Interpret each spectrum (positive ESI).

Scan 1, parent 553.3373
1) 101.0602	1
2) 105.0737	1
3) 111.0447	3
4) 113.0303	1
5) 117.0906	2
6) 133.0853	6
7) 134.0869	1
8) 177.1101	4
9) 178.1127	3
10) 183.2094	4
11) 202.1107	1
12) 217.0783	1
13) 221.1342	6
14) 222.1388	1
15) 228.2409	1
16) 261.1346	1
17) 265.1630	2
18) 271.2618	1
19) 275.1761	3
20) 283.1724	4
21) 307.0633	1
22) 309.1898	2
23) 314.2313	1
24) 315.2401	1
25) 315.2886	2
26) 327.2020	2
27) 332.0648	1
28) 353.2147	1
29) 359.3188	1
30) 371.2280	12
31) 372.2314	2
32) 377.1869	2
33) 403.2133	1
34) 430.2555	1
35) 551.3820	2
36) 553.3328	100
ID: C28H50NaO9+; most likely C28H50O9 as [M+Na]+. No structure assigned. Class: Fatty Acyls. Another ion of the same compound would help confirm this. Confidence 0.91. RT 412 s.
Peaks: 553.3328 precursor | 377.1869 C19H30NaO6+ | 371.2280 C16H35O9+ | 353.2147 C16H33O8+ | 327.2020 C14H31O8+ | 315.2886 C19H39O3+ | 309.1898 C14H29O7+ | 283.1724 C12H27O7+ | 271.2618 C17H35O2+ | 265.1630 C12H25O6+ | 261.1346 C12H21O6+ | 183.2094 C13H27+ | 177.1101 C8H17O4+ | 133.0853 C6H13O3+ | 117.0906 C6H13O2+ | 111.0447 C6H7O2+ | 101.0602 C5H9O2+

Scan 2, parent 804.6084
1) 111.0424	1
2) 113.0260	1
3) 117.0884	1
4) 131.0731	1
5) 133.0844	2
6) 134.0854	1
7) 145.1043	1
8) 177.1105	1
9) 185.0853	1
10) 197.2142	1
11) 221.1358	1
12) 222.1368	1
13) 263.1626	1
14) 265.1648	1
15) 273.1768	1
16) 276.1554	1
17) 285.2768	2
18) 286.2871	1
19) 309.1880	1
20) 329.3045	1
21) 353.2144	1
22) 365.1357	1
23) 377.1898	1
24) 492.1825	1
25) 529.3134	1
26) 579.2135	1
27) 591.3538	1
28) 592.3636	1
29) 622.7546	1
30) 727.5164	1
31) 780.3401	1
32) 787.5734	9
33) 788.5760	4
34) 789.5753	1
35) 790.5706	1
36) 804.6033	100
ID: Composition C40H86NO14+; not identified further. Confidence 0.95. RT 431 s.
Peaks: 804.6033 precursor | 787.5734 C40H83O14+ | 727.5164 C37H75O13+ | 591.3538 C26H55O14+ | 353.2144 C16H33O8+ | 329.3045 C20H41O3+ | 309.1880 C14H29O7+ | 285.2768 C18H37O2+ | 265.1648 C12H25O6+ | 263.1626 C16H23O3+ | 221.1358 C10H21O5+ | 177.1105 C8H17O4+ | 133.0844 C6H13O3+ | 111.0424 C6H7O2+

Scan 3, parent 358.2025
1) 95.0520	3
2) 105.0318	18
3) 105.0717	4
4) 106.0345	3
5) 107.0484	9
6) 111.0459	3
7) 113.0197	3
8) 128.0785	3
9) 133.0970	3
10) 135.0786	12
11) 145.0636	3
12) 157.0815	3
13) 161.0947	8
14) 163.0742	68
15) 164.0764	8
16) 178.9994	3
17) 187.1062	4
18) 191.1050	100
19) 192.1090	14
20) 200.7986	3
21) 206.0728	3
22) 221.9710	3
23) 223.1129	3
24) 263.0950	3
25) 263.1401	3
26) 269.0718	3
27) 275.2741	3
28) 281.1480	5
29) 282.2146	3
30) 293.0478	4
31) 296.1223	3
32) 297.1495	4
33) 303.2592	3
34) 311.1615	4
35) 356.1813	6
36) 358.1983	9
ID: Composition C21H28NO4+; not identified further. Confidence 0.98. RT 337 s.
Peaks: 358.1983 precursor | 311.1615 C20H23O3+ | 191.1050 C12H15O2+ | 163.0742 C10H11O2+ | 161.0947 C11H13O+ | 135.0786 C9H11O+ | 107.0484 C7H7O+ | 105.0318 C7H5O+

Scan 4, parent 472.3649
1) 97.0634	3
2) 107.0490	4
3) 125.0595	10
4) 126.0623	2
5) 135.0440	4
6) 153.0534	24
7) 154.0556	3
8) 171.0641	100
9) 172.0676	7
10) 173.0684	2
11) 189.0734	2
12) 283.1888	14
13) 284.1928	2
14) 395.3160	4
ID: C26H50NO6+; most likely C26H46O6 as [M+NH4]+. No structure assigned. Confidence 0.92. RT 504 s.
Peaks: 283.1888 C16H27O4+ | 171.0641 C8H11O4+ | 153.0534 C8H9O3+ | 125.0595 C7H9O2+ | 107.0490 C7H7O+

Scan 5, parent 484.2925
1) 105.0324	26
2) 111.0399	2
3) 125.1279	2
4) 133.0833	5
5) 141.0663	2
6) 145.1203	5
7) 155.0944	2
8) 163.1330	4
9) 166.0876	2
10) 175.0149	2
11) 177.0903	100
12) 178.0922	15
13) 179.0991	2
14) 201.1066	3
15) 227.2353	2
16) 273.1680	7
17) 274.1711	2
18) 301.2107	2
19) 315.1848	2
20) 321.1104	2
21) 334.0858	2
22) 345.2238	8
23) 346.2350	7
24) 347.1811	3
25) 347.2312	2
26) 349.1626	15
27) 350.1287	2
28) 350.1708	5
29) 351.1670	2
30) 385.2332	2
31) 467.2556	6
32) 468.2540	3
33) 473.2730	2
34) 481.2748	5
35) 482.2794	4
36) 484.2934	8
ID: C25H42NO8+; most likely C25H38O8 as [M+NH4]+. No structure assigned. Class: Benzene and substituted derivatives. Confidence 0.93. RT 387 s.
Peaks: 484.2934 precursor | 346.2350 C21H32NO3+ | 345.2238 C18H33O6+ | 273.1680 C14H25O5+ | 163.1330 C8H19O3+ | 145.1203 C8H17O2+ | 133.0833 C6H13O3+ | 105.0324 C7H5O+

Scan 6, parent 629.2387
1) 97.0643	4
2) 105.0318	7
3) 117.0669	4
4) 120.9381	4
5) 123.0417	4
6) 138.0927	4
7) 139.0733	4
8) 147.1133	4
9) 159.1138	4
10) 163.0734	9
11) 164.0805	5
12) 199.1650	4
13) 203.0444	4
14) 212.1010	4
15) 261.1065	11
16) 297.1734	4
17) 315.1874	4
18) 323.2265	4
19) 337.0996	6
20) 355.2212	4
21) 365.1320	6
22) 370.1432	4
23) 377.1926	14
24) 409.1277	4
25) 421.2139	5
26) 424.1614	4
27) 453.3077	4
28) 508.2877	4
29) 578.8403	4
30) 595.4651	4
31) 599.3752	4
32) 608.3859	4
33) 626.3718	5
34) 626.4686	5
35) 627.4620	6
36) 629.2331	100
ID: C34H38NaO10+; most likely C34H38O10 as [M+Na]+. No structure assigned. Another ion of the same compound would help confirm this. Confidence 0.91. RT 420 s.
Peaks: 629.2331 precursor | 261.1065 C13H18NaO4+ | 203.0444 C13H8NaO+ | 97.0643 C6H9O+

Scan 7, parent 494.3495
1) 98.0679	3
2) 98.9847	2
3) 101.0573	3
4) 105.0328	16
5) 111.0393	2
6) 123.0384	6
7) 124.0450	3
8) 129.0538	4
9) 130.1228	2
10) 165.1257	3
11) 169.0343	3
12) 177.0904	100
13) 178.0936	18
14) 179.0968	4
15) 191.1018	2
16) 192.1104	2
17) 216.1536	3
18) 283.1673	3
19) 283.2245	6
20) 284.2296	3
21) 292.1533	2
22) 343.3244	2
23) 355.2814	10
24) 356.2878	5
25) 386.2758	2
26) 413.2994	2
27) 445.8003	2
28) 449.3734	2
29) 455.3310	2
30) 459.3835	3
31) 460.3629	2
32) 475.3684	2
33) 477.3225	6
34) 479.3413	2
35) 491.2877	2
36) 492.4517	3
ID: C28H48NO6+; most likely C28H44O6 as [M+NH4]+. No structure assigned. Confidence 0.94. RT 494 s.
Peaks: 477.3225 C28H45O6+ | 355.2814 C21H39O4+ | 283.2245 C17H31O3+ | 129.0538 C6H9O3+ | 105.0328 C7H5O+

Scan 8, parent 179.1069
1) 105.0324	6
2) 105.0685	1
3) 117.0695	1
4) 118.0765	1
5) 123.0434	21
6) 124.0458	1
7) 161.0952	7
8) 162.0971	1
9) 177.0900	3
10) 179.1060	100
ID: C11H14O2, seen as [M+H]+; assigned to 4-tert-Butylbenzoic acid, CC(C)(C)c1ccc(C(=O)O)cc1. Confidence 0.92. RT 281 s.
Candidates for C11H14O2 [M+H]+, with the chance of each: 4-tert-Butylbenzoic acid, CC(C)(C)c1ccc(C(=O)O)cc1 (0.92) | other (0.08)
Peaks: 179.1060 precursor | 161.0952 C11H13O+ | 123.0434 C7H7O2+ (*c1ccc(C(=O)O)cc1) | 117.0695 C9H9+ | 105.0324 C7H5O+ benzoyl

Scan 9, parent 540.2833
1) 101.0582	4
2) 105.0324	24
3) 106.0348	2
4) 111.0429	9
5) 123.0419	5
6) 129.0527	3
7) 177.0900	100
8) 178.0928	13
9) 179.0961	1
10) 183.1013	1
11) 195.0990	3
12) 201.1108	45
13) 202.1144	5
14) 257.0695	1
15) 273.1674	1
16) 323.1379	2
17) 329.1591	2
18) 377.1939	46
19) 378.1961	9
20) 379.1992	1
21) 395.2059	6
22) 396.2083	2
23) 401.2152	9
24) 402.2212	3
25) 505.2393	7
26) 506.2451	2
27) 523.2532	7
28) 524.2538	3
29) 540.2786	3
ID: C27H42NO10+; most likely C27H38O10 as [M+NH4]+. No structure assigned. Confidence 0.98. RT 344 s.
Peaks: 540.2786 precursor | 523.2532 C27H39O10+ | 505.2393 C27H37O9+ | 401.2152 C20H33O8+ | 395.2059 C21H31O7+ | 377.1939 C21H29O6+ | 201.1108 C10H17O4+ | 123.0419 C7H7O2+ | 111.0429 C6H7O2+ | 105.0324 C7H5O+ | 101.0582 C5H9O2+

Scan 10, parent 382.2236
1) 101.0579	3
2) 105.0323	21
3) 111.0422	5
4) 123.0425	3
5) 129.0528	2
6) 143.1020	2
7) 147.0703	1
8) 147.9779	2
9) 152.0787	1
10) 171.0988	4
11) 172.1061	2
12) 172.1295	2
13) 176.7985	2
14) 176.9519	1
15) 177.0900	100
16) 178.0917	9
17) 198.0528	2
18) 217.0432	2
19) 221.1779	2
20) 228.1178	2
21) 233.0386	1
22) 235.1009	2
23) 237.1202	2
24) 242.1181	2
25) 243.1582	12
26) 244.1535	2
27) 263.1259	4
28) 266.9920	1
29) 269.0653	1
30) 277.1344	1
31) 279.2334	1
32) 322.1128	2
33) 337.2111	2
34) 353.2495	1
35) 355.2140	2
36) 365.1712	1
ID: C20H32NO6+; most likely C20H28O6 as [M+NH4]+. No structure assigned. Class: Benzene and substituted derivatives. Confidence 0.97. RT 372 s.
Peaks: 243.1582 C13H23O4+ | 111.0422 C6H7O2+ | 105.0323 C7H5O+

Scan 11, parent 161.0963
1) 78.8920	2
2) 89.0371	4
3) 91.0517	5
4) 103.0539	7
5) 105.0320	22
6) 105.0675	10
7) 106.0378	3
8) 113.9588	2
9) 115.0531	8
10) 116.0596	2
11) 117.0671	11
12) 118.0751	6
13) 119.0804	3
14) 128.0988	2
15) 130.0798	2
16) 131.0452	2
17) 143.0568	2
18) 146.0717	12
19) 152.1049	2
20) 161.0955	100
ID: Composition C11H13O+; not identified further. Confidence 1.00. RT 283 s.
Candidates for C11H14O2 [M+H-H2O]+, with the chance of each: 4-tert-Butylbenzoic acid, CC(C)(C)c1ccc(C(=O)O)cc1 (0.30) | other (0.70)
Peaks: 161.0955 precursor | 115.0531 C9H7+ | 105.0675 C8H9+ | 105.0320 C7H5O+ | 103.0539 C8H7+ | 89.0371 C7H5+

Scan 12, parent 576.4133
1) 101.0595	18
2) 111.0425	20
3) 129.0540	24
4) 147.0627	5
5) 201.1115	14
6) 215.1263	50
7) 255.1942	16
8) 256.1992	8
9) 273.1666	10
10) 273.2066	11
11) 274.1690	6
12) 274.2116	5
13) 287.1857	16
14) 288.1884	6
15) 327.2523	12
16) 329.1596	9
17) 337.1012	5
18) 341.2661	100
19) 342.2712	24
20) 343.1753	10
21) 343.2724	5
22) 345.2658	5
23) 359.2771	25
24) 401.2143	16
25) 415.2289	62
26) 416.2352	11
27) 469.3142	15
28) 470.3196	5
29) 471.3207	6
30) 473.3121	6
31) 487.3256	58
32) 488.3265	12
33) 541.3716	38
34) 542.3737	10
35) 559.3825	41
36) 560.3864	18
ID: C30H58NO9+; most likely C30H54O9 as [M+NH4]+. No structure assigned. Confidence 0.94. RT 434 s.
Peaks: 559.3825 C30H55O9+ | 541.3716 C30H53O8+ | 487.3256 C26H47O8+ | 473.3121 C25H45O8+ | 359.2771 C20H39O5+ | 341.2661 C20H37O4+ | 327.2523 C19H35O4+ | 287.1857 C15H27O5+ | 273.2066 C15H29O4+ | 273.1666 C14H25O5+ | 255.1942 C15H27O3+ | 215.1263 C11H19O4+ | 201.1115 C10H17O4+ | 147.0627 C6H11O4+ | 129.0540 C6H9O3+ | 111.0425 C6H7O2+ | 101.0595 C5H9O2+

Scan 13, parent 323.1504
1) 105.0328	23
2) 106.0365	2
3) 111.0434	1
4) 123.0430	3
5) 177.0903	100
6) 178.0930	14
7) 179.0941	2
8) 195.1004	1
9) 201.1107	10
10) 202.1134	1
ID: C17H23O6+; most likely C17H22O6 as [M+H]+. No structure assigned. Confidence 0.91. RT 286 s.
Peaks: 201.1107 C10H17O4+ | 105.0328 C7H5O+

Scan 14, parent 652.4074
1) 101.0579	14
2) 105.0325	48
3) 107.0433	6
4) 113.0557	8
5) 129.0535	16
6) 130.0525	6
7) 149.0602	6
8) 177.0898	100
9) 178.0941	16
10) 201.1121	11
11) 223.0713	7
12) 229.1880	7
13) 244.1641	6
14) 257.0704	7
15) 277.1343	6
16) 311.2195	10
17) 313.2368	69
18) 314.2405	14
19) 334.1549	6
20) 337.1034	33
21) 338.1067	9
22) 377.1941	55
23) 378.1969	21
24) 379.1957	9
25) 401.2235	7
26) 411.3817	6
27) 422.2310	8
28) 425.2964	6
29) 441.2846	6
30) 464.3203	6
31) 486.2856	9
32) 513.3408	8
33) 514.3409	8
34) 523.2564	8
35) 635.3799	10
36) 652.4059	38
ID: C35H58NO10+; most likely C35H54O10 as [M+NH4]+. No structure assigned. Confidence 0.93. RT 481 s.
Peaks: 652.4059 precursor | 635.3799 C35H55O10+ | 523.2564 C27H39O10+ | 513.3408 C28H49O8+ | 464.3203 C23H46NO8+ | 441.2846 C24H41O7+ | 422.2310 C19H36NO9+ | 411.3817 C26H51O3+ | 377.1941 C21H29O6+ | 337.1034 C20H17O5+ | 334.1549 C25H20N+ | 313.2368 C18H33O4+ | 311.2195 C18H31O4+ | 201.1121 C10H17O4+ | 149.0602 C9H9O2+ | 129.0535 C6H9O3+ | 105.0325 C7H5O+ | 101.0579 C5H9O2+

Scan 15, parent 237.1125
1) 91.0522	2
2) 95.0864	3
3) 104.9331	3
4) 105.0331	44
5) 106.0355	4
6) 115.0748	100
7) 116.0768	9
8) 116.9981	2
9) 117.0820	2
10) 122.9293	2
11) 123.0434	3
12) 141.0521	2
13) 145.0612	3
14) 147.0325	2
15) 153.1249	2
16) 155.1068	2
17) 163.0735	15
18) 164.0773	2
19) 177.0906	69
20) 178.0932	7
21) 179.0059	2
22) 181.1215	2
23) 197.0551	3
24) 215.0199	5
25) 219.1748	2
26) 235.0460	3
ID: C13H17O4+; most likely C13H16O4 as [M+H]+. No structure assigned. Confidence 0.98. RT 295 s.
Peaks: 163.0735 C10H11O2+ | 115.0748 C6H11O2+ | 105.0331 C7H5O+

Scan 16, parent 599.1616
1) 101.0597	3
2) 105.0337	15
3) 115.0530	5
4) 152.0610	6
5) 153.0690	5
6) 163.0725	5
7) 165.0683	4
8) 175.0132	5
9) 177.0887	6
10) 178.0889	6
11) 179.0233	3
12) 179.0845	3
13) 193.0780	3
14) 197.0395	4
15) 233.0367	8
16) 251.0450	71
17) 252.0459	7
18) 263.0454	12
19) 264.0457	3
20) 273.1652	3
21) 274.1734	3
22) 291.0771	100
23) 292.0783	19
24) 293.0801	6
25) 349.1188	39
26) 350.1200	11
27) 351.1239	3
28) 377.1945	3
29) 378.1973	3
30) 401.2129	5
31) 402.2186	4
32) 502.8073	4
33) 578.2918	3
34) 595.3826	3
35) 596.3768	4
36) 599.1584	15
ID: C30H33O9P2+; most likely C30H32O9P2 as [M+H]+. No structure assigned. Confidence 0.95. RT 386 s.
Candidates for C30H32O9P2 [M+H]+, with the chance of each: CC(COP(=O)(Oc1ccccc1)Oc1ccccc1)OC(C)COP(=O)(Oc1ccccc1)Oc1ccccc1 (0.15) | O=P(OCCCOCCCOP(=O)(Oc1ccccc1)Oc1ccccc1)(Oc1ccccc1)Oc1ccccc1 (in silico) (0.06) | CC(COCC(C)OP(=O)(Oc1ccccc1)Oc1ccccc1)OP(=O)(Oc1ccccc1)Oc1ccccc1 (in silico) (0.03) | other (0.76)
Peaks: 599.1584 precursor | 401.2129 C27H29O3+ | 175.0132 C6H8O4P+ | 163.0725 C10H11O2+ | 153.0690 C12H9+ | 115.0530 C9H7+ | 105.0337 C7H5O+

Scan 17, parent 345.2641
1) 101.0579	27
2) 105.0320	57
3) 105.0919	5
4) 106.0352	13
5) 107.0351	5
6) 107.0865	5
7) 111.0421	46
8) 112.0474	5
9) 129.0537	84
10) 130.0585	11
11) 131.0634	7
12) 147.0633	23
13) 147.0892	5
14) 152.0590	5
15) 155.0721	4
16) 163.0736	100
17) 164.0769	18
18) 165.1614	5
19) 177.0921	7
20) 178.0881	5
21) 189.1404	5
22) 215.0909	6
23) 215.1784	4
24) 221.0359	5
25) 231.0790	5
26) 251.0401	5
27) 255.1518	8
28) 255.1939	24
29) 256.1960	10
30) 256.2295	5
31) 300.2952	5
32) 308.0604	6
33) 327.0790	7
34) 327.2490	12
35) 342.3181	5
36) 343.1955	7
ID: C19H37O5+; most likely C19H36O5 as [M+H]+. No structure assigned. Confidence 0.94. RT 386 s.
Peaks: 327.2490 C19H35O4+ | 255.1939 C15H27O3+ | 215.1784 C16H23+ | 165.1614 C12H21+ | 163.0736 C10H11O2+ | 147.0633 C6H11O4+ | 129.0537 C6H9O3+ | 111.0421 C6H7O2+ | 107.0865 C8H11+ | 105.0919 C5H13O2+ | 105.0320 C7H5O+ | 101.0579 C5H9O2+

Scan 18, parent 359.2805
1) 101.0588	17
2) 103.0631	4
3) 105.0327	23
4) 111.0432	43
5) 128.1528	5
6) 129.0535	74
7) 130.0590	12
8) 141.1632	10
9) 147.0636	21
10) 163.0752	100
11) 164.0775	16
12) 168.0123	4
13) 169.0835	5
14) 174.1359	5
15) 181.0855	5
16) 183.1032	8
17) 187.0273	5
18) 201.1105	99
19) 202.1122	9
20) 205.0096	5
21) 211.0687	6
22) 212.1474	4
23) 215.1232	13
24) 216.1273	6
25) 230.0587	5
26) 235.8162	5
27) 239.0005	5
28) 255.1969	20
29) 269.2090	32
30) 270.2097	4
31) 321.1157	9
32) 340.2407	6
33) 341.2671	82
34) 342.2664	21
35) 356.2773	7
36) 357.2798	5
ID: C20H39O5+; most likely C20H38O5 as [M+H]+. No structure assigned. Class: Fatty Acyls. Confidence 0.95. RT 396 s.
Peaks: 341.2671 C20H37O4+ | 269.2090 C16H29O3+ | 255.1969 C15H27O3+ | 201.1105 C10H17O4+ | 181.0855 C10H13O3+ | 169.0835 C9H13O3+ | 163.0752 C10H11O2+ | 147.0636 C6H11O4+ | 141.1632 C10H21+ | 129.0535 C6H9O3+ | 111.0432 C6H7O2+ | 105.0327 C7H5O+ | 101.0588 C5H9O2+

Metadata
Species: Homo sapiens
Mass spectrometer: maXis
Material: skin swab
Data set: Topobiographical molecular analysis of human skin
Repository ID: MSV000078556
